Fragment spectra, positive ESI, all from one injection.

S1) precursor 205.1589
57.0704:19 = C4H9+, 73.8774:2, 106.0532:3
113.9638:24, 116.0528:4, 131.9743:11
158.1884:3, 163.1118:100 = C11H15O+ (C3H6 lost), 164.1171:3
177.1275:4, 205.1592:13 = C14H21O+ precursor
Annotation: Ion formula C14H21O+; adduct and structure open. Estimated probability 0.99. Eluted at 3.8 min.

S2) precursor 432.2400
80.9483:29, 82.9453:7, 119.0854:30 = C9H11+
133.0649:100 = C9H9O+, 135.0810:14 = C9H11O+, 162.0730:4
183.0658:8 = C9H11O4+, 264.1280:4, 281.1398:8 = C15H21O5+
291.6812:4
Annotation: Ion C24H34NO6+, likely [M+NH4]+ of C24H30O6; structure open. Estimated probability 0.93. Eluted at 4.3 min.
Ranked candidates for C24H30O6 [M+NH4]+: Dimethyldibenzylidene sorbitol, Cc1ccc(C2OC3COC(c4ccc(C)c(C)c4)OC3C(C(O)CO)O2)cc1C: 0.22; Cc1ccc(C2OCC(C(O)C(O)C3COC(c4ccc(C)c(C)c4)O3)O2)cc1C: 0.07; CCc1ccc(C2OC3COC(c4ccc(CC)cc4)OC3C(C(O)CO)O2)cc1: 0.06; Cc1cc(C)cc(C2OC3COC(c4cc(C)cc(C)c4)OC3C(C(O)CO)O2)c1: 0.05; not listed: 0.60

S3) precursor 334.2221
57.0704:35 = C4H9+, 59.0741:6, 60.9209:6
71.0859:33 = C5H11+, 75.9580:6, 80.9481:25
82.9450:6, 83.0494:16 = C5H7O+, 97.9612:7
99.0442:15 = C5H7O2+, 117.0543:7 = C5H9O3+, 127.0392:100 = C6H7O3+
160.1462:6, 239.1651:26 = C14H23O3+ (C2H9NO3 lost)
Annotation: Ion C16H32NO6+, likely [M+NH4]+ of C16H28O6; structure open. Estimated probability 0.95. Eluted at 3.9 min.

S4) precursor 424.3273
57.0340:100 = C3H5O+, 59.0497:30 = C3H7O+, 80.9481:32
82.9452:5, 99.0809:23 = C6H11O+, 102.0913:13
115.0753:17 = C6H11O2+, 117.0911:6 = C6H13O2+, 157.1223:37 = C9H17O2+
215.1658:4, 384.7725:4, 396.8981:4
Annotation: Ion C21H46NO7+, likely [M+NH4]+ of C21H42O7; structure open. Class: Organooxygen compounds. Estimated probability 0.93. Eluted at 3.7 min.
Ranked candidates for C21H42O7 [M+NH4]+: C=CCOCC(C)OCC(C)OCC(C)OCC(C)OCC(C)OCC(C)O: 0.48; C=CCOC(C)COC(C)COC(C)COC(C)COC(C)COC(C)CO (in silico): 0.04; not listed: 0.48

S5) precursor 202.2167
57.0704:5 = C4H9+, 62.0606:15 = C2H8NO+, 69.0703:4 = C5H9+
77.0058:3, 78.9241:4, 81.0699:2 = C6H9+
83.0858:2 = C6H11+, 84.0807:2 = C5H10N+, 95.0855:4 = C7H11+
99.9793:3, 102.0915:3 = C5H12NO+, 123.1167:3
147.1165:3, 151.1495:3, 155.9720:3
159.2021:3, 162.0941:3, 165.1742:3
184.2056:4 = C12H26N+ (H2O lost), 202.2166:100 = C12H28NO+ precursor
Annotation: Ion formula C12H28NO+; adduct and structure open. Estimated probability 0.97. Eluted at 3.0 min.

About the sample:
Source given for the study: environmental samples
Instrument: Q Exactive
Preparation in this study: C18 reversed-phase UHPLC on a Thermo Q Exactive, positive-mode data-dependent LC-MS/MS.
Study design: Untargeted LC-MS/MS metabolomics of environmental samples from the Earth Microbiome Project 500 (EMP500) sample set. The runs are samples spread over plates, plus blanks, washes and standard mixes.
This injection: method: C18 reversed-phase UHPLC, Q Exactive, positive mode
Dataset: EMP 500 Metabolomics
